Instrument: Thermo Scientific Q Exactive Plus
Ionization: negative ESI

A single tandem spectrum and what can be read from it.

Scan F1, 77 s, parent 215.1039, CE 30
215.104: 95 C9H15N2O4- precursor, 201.010: 29, 198.077: 2, 173.094: 2, 172.081: 3, 171.078: 100 C7H11N2O3- (C2H4O lost), 167.035: 3, 154.051: 2, 153.055: 2, 148.044: 4, 144.009: 4, 127.088: 3, 125.024: 8 C6H5O3- (C3H10N2O lost), 115.060: 2, 114.056: 92 C5H8NO2-, 96.045: 4 C5H6NO-, 74.025: 3, 71.014: 2
Result: Ion formula C9H15N2O4-; adduct and structure open. Likely class: Carboxylic acids and derivatives.
